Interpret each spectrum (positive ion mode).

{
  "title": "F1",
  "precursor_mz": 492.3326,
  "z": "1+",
  "ms2": [[443.284,38.18],[425.273,26.59],[251.164,100.00,"C15H23O3+"],[233.153,21.66,"C15H21O2+"],[187.112,14.97,"C13H15O+"],[179.107,15.37,"C11H15O2+"],[175.112,20.48,"C12H15O+"],[169.122,43.33,"C10H17O2+"],[159.080,31.88,"C11H11O+"],[151.112,49.85,"C10H15O+"],[149.096,21.89],[135.080,30.93],[133.101,36.77],[125.096,36.60,"C8H13O+"],[123.080,23.99],[111.081,18.77,"C7H11O+"],[109.065,38.11,"C7H9O+"],[107.086,23.60,"C8H11+"],[99.044,21.29,"C5H7O2+"],[95.086,14.98,"C7H11+"],[93.070,28.74,"C7H9+"],[85.065,24.80,"C5H9O+"]]
}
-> Likely formula C28H42O6 ([M+NH4]+, ion C28H46NO6+). tR 10.8 min.

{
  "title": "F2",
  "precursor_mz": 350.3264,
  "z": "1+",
  "ms2": [[333.300,11.74,"C19H41O4+"],[267.194,1.00],[257.248,5.87,"C16H33O2+"],[199.206,3.59],[151.097,90.62,"C6H15O4+"],[145.170,1.04],[141.164,2.93],[133.086,22.40],[117.091,9.94,"C6H13O2+"],[113.133,1.33],[111.117,1.16],[107.070,5.17,"C4H11O3+"],[99.117,4.97,"C7H15+"],[97.101,2.34],[89.060,100.00],[85.101,59.18,"C6H13+"],[83.086,1.65]]
}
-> Likely formula C19H40O4 ([M+NH4]+, ion C19H44NO4+). tR 11.1 min.
Chance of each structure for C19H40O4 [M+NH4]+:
  0.46 2-[2-(2-tridecoxyethoxy)ethoxy]ethanol, CCCCCCCCCCCCCOCCOCCOCCO
  0.05 2-[2-[2-(11-methyldodecoxy)ethoxy]ethoxy]ethanol, CC(C)CCCCCCCCCCOCCOCCOCCO
  0.03 CCCCCCCCCCCCOCCCOCCOCCO (in silico)
  0.46 other

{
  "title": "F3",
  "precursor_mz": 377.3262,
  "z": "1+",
  "ms2": [[195.123,28.88,"C8H19O5+"],[177.112,4.78],[151.096,5.93,"C6H15O4+"],[144.894,3.84],[133.086,40.70],[117.091,7.65,"C6H13O2+"],[107.071,5.72,"C4H11O3+"],[89.060,100.00],[85.101,42.29,"C6H13+"],[83.086,4.26,"C6H11+"]]
}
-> Composition C21H45O5+; not identified further. tR 11.1 min.

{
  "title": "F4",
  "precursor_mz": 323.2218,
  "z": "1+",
  "ms2": [[291.196,100.00,"C18H27O3+"],[273.185,9.06,"C18H25O2+"],[263.201,10.54,"C17H27O2+"],[245.190,24.33,"C17H25O+"],[203.127,10.53,"C10H19O4+"],[193.122,36.62,"C12H17O2+"],[179.107,10.78,"C11H15O2+"],[177.127,8.01,"C12H17O+"],[171.102,21.04,"C9H15O3+"],[165.091,61.77],[153.091,11.87,"C9H13O2+"],[151.112,10.03,"C10H15O+"],[135.080,14.60],[125.096,20.34,"C8H13O+"],[109.101,14.40,"C8H13+"],[107.085,19.79,"C8H11+"],[99.081,7.30,"C6H11O+"],[97.101,8.77,"C7H13+"],[95.085,6.32,"C7H11+"],[93.070,11.80,"C7H9+"],[81.070,6.65,"C6H9+"],[79.054,8.13,"C6H7+"]]
}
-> Composition C19H31O4+; not identified further. tR 10.8 min.

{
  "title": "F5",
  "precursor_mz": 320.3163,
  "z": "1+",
  "ms2": [[303.290,16.20,"C18H39O3+"],[294.210,1.95],[229.257,1.93],[143.048,1.93],[121.919,1.79],[111.117,2.17],[107.070,100.00,"C4H11O3+"],[99.117,2.12],[97.101,4.05,"C7H13+"],[89.060,75.88],[86.015,1.51],[85.101,19.96,"C6H13+"]]
}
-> Likely formula C18H38O3 ([M+NH4]+, ion C18H42NO3+). tR 11.4 min.
Chance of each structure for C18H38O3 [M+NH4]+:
  0.25 2-(2-tetradecoxyethoxy)ethanol, CCCCCCCCCCCCCCOCCOCCO
  0.04 CC(C)CCCCCCCCCCCOCCOCCO (in silico)
  0.71 other

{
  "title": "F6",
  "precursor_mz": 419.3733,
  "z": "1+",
  "ms2": [[267.779,4.98],[239.087,5.20],[195.123,23.38,"C8H19O5+"],[133.086,33.72],[107.070,12.38,"C4H11O3+"],[89.060,100.00],[85.102,14.44,"C6H13+"],[80.064,4.63]]
}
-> Composition C24H51O5+; not identified further. Class: Organooxygen compounds. tR 11.9 min.

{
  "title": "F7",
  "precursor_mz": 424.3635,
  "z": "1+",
  "ms2": [[424.364,4.18,"precursor"],[360.312,22.01],[301.274,12.18],[257.247,9.67],[213.222,5.62,"C14H29O+"],[207.122,5.03,"C9H19O5+"],[191.129,4.96,"C9H19O4+"],[175.097,4.70,"C8H15O4+"],[147.102,11.43,"C7H15O3+"],[133.085,6.35],[121.086,13.98],[117.092,6.52,"C6H13O2+"],[113.132,4.32,"C8H17+"],[111.117,7.71,"C8H15+"],[103.075,100.00,"C5H11O2+"],[99.117,7.23,"C7H15+"],[97.101,9.30,"C7H13+"],[89.060,46.73],[87.044,21.73,"C4H7O2+"],[86.060,11.44],[85.101,34.77,"C6H13+"],[83.086,4.81,"C6H11+"]]
}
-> Likely formula C22H46O6 ([M+NH4]+, ion C22H50NO6+). tR 11.3 min.

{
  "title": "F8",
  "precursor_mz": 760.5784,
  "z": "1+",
  "ms2": [[760.575,3.21,"precursor"],[743.542,2.56],[627.918,2.37],[447.349,3.20],[329.306,2.90],[285.278,4.99],[221.138,3.01],[197.227,2.61],[183.101,2.93],[177.112,15.11,"C8H17O4+"],[161.117,3.16],[151.112,2.59],[133.086,54.30],[130.086,2.48],[117.091,8.67,"C6H13O2+"],[111.117,2.97],[97.101,5.30,"C7H13+"],[89.060,100.00,"C4H9O2+"],[87.044,9.84,"C4H7O2+"],[85.102,15.27,"C6H13+"],[85.065,3.28],[83.086,2.87]]
}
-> Likely formula C38H78O13 ([M+NH4]+, ion C38H82NO13+). tR 11.3 min.
Chance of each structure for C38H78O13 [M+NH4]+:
  0.30 CCCCCCCCCCCCCCOCCOCCOCCOCCOCCOCCOCCOCCOCCOCCOCCOCCO
  0.70 other

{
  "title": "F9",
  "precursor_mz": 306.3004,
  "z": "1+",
  "ms2": [[289.274,14.67,"C17H37O3+"],[107.070,100.00,"C4H11O3+"],[89.060,67.48],[88.076,2.31],[85.101,14.70,"C6H13+"]]
}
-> Likely formula C17H36O3 ([M+NH4]+, ion C17H40NO3+). Class: Organooxygen compounds. tR 11.2 min.
Chance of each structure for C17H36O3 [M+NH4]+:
  0.16 2-(2-tridecoxyethoxy)ethanol, CCCCCCCCCCCCCOCCOCCO
  0.08 2-[2-(11-methyldodecoxy)ethoxy]ethanol, CC(C)CCCCCCCCCCOCCOCCO
  0.03 CCC(C)CCCCCCCCCOCCOCCO (in silico)
  0.73 other

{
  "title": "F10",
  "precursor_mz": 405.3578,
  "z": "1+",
  "ms2": [[337.746,5.49],[195.122,28.47,"C8H19O5+"],[192.801,4.89],[190.131,5.19],[177.112,7.23],[176.894,4.84],[151.097,6.84,"C6H15O4+"],[133.086,38.60],[107.070,6.73,"C4H11O3+"],[89.060,100.00],[88.885,5.99],[85.101,16.69,"C6H13+"],[77.956,4.85]]
}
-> Composition C23H49O5+; not identified further. Class: Organooxygen compounds. tR 11.6 min.

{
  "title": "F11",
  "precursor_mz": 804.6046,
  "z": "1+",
  "ms2": [[804.598,3.71,"precursor"],[643.736,2.26],[285.279,4.49,"C18H37O2+"],[268.815,2.16],[183.101,2.40],[177.112,16.13,"C8H17O4+"],[167.107,2.70],[161.117,2.44],[161.095,2.36],[133.086,56.54],[125.097,3.29],[123.080,2.60],[117.091,10.39,"C6H13O2+"],[113.132,2.61],[111.117,2.94],[109.065,2.99],[107.070,2.86],[97.101,4.33,"C7H13+"],[89.060,100.00,"C4H9O2+"],[87.044,10.39,"C4H7O2+"],[85.101,12.83,"C6H13+"],[83.086,3.91]]
}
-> Likely formula C40H82O14 ([M+NH4]+, ion C40H86NO14+). Class: Organooxygen compounds. tR 11.3 min.
Chance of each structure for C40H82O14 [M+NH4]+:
  0.49 CCCCCCCCCCCCCCOCCOCCOCCOCCOCCOCCOCCOCCOCCOCCOCCOCCOCCO
  0.51 other

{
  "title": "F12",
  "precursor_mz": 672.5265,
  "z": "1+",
  "ms2": [[672.523,2.29,"precursor"],[655.501,3.70],[459.280,1.51],[329.306,2.87],[285.279,5.05,"C18H37O2+"],[283.175,1.51],[221.139,2.70],[177.112,15.58,"C8H17O4+"],[175.096,1.20],[161.117,1.43],[133.086,52.29],[131.070,2.31],[125.133,1.95],[117.091,7.75,"C6H13O2+"],[111.117,3.38],[107.070,1.65],[99.117,2.15],[97.101,5.31,"C7H13+"],[89.060,100.00,"C4H9O2+"],[87.044,7.13,"C4H7O2+"],[85.101,16.42,"C6H13+"],[83.086,3.40]]
}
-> Likely formula C34H70O11 ([M+NH4]+, ion C34H74NO11+). tR 11.3 min.
Chance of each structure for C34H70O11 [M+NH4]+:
  0.50 CCCCCCCCCCCCCCOCCOCCOCCOCCOCCOCCOCCOCCOCCOCCO
  0.50 other

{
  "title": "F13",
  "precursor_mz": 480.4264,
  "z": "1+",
  "ms2": [[463.399,24.72,"C26H55O6+"],[419.372,1.26],[400.312,3.98],[357.337,1.44],[313.310,3.76],[269.284,1.05],[239.149,18.36,"C10H23O6+"],[195.123,2.67],[177.112,10.96],[151.097,4.14,"C6H15O4+"],[133.086,54.35],[125.133,1.27],[117.091,2.33],[113.132,1.06],[111.117,3.33],[107.070,1.70],[99.117,2.08],[97.101,6.21,"C7H13+"],[89.060,100.00],[87.044,1.97],[85.101,18.75,"C6H13+"],[83.086,4.71,"C6H11+"]]
}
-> Likely formula C26H54O6 ([M+NH4]+, ion C26H58NO6+). tR 11.9 min.
Chance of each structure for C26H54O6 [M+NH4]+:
  0.55 2-[2-[2-[2-(2-hexadecoxyethoxy)ethoxy]ethoxy]ethoxy]ethanol, CCCCCCCCCCCCCCCCOCCOCCOCCOCCOCCO
  0.45 other

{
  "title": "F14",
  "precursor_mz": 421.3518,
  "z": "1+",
  "ms2": [[421.350,3.19,"precursor"],[378.329,2.70],[299.907,1.87],[273.116,1.74],[239.148,11.02,"C10H23O6+"],[195.122,3.62],[177.112,7.99],[172.142,9.38],[171.138,14.88,"C10H19O2+"],[159.117,2.07],[151.097,2.88],[133.086,54.69],[107.070,3.07],[97.101,2.59],[89.060,100.00],[87.044,1.66],[85.101,16.78,"C6H13+"],[83.086,3.03]]
}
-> Likely formula C23H48O6 ([M+H]+, ion C23H49O6+). Class: Organooxygen compounds. tR 11.2 min.
Chance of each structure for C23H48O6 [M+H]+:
  0.30 2-[2-[2-[2-(2-tridecoxyethoxy)ethoxy]ethoxy]ethoxy]ethanol, CCCCCCCCCCCCCOCCOCCOCCOCCOCCO
  0.70 other

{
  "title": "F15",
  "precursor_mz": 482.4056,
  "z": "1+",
  "ms2": [[465.379,20.24,"C25H53O7+"],[433.297,7.17],[415.288,8.37],[283.176,35.11,"C12H27O7+"],[271.265,4.96],[229.217,9.73,"C14H29O2+"],[207.138,7.11,"C13H19O2+"],[177.112,17.94],[171.175,3.90],[151.112,4.21,"C10H15O+"],[139.112,5.34,"C9H15O+"],[133.086,62.21],[125.096,4.60,"C8H13O+"],[123.080,4.35],[117.091,9.02,"C6H13O2+"],[111.081,3.94],[109.065,4.69,"C7H9O+"],[97.101,4.06,"C7H13+"],[95.086,4.15,"C7H11+"],[89.060,100.00],[85.101,21.86,"C6H13+"],[83.049,23.49,"C5H7O+"]]
}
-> Likely formula C25H52O7 ([M+NH4]+, ion C25H56NO7+). Class: Organooxygen compounds. tR 11.0 min.
Chance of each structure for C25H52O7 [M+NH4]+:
  0.30 CCCCCCCCCCCCCOCCOCCOCCOCCOCCOCCO
  0.12 CC(C)CCCCCCCCCCOCCOCCOCCOCCOCCOCCO
  0.58 other

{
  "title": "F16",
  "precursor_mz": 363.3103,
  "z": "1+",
  "ms2": [[363.311,19.34,"precursor"],[229.217,8.32],[195.122,13.28,"C8H19O5+"],[171.117,7.09],[159.117,6.90,"C12H15+"],[151.112,8.13,"C10H15O+"],[149.096,16.02],[133.101,7.44],[133.086,20.70],[125.096,8.04,"C8H13O+"],[123.080,10.22],[121.101,10.33],[117.091,22.12,"C6H13O2+"],[109.065,11.12,"C7H9O+"],[107.086,8.86,"C8H11+"],[107.070,11.99,"C4H11O3+"],[105.070,7.88,"C8H9+"],[89.060,72.36],[85.101,100.00,"C6H13+"],[85.065,6.24,"C5H9O+"],[83.086,6.93,"C6H11+"],[81.070,6.85,"C6H9+"]]
}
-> Likely formula C20H42O5 ([M+H]+, ion C20H43O5+). tR 10.9 min.

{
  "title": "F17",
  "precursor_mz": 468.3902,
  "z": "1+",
  "ms2": [[468.390,16.24,"precursor"],[404.336,23.33,"C22H46NO5+"],[301.273,7.63],[257.248,18.15,"C16H33O2+"],[251.148,8.08,"C11H23O6+"],[213.223,6.36],[177.113,10.16],[176.195,5.89],[165.112,16.36,"C7H17O4+"],[147.101,54.05,"C7H15O3+"],[133.086,12.30],[131.070,7.41,"C6H11O3+"],[117.091,10.71,"C6H13O2+"],[111.117,9.20,"C8H15+"],[103.075,80.91,"C5H11O2+"],[99.117,11.98,"C7H15+"],[97.101,14.33,"C7H13+"],[89.060,100.00],[87.044,27.44,"C4H7O2+"],[86.060,6.04],[85.101,43.09,"C6H13+"],[83.085,10.84,"C6H11+"]]
}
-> Composition C24H54NO7+; not identified further. tR 11.3 min.

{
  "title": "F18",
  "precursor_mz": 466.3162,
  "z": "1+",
  "ms2": [[417.264,89.79,"C25H37O5+"],[399.253,100.00,"C25H35O4+"],[381.243,35.47,"C25H33O3+"],[251.164,25.59,"C15H23O3+"],[207.138,52.88,"C13H19O2+"],[205.122,37.38,"C13H17O2+"],[199.169,31.15,"C12H23O2+"],[187.111,81.25,"C13H15O+"],[179.106,19.90,"C11H15O2+"],[175.111,21.66],[165.091,24.84],[151.112,27.69,"C10H15O+"],[135.080,73.68],[125.096,87.01,"C8H13O+"],[123.080,34.57],[121.065,24.00],[111.080,32.25,"C7H11O+"],[109.065,48.61,"C7H9O+"],[107.086,19.81,"C8H11+"],[95.085,23.52,"C7H11+"],[93.070,22.96,"C7H9+"],[85.065,29.88,"C5H9O+"]]
}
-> Likely formula C26H40O6 ([M+NH4]+, ion C26H44NO6+). tR 10.9 min.

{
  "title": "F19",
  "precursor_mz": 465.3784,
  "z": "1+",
  "ms2": [[342.794,1.48],[283.173,5.89],[271.262,1.61],[239.149,1.99],[177.112,11.13],[151.096,1.92],[133.086,46.00],[130.087,1.61],[117.091,3.19],[111.116,3.42],[107.069,1.76],[97.101,3.59],[89.060,100.00],[87.044,1.86],[85.101,15.14,"C6H13+"],[83.086,2.15]]
}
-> Likely formula C25H52O7 ([M+H]+, ion C25H53O7+). tR 11.1 min.
Chance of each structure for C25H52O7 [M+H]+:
  0.30 CCCCCCCCCCCCCOCCOCCOCCOCCOCCOCCO
  0.05 CC(C)CCCCCCCCCCOCCOCCOCCOCCOCCOCCO
  0.65 other

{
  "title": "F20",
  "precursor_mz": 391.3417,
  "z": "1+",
  "ms2": [[257.245,5.09],[213.025,4.80],[199.207,5.33],[117.091,19.24,"C6H13O2+"],[99.117,7.61,"C7H15+"],[89.060,18.29],[85.101,100.00,"C6H13+"]]
}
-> Likely formula C22H46O5 ([M+H]+, ion C22H47O5+). tR 11.3 min.
Chance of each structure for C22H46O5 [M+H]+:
  0.30 CCCCCCCCCCOCC(C)OCC(C)OCC(C)OCC(C)O
  0.18 2-[2-[2-(2-tetradecoxyethoxy)ethoxy]ethoxy]ethanol, CCCCCCCCCCCCCCOCCOCCOCCOCCO
  0.07 2-[2-[2-(2-decoxypropoxy)propoxy]propoxy]propan-1-ol, CCCCCCCCCCOC(C)COC(C)COC(C)COC(C)CO
  0.05 1-[2-[2-[2-(2-butoxyethoxy)ethoxy]ethoxy]ethoxy]decane, CCCCCCCCCCOCCOCCOCCOCCOCCCC
  0.40 other

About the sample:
Source given for the study: environmental samples
MS platform: Q Exactive
Study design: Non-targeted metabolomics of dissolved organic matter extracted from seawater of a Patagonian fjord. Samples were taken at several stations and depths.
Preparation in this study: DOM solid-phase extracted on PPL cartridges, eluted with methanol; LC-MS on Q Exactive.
Sample metadata: material: seawater dissolved organic matter (PPL extract); extract: PPL solid-phase extraction, methanol; setting: water depth 150 m
Study: DOM - Patagonia Fjord
Keywords: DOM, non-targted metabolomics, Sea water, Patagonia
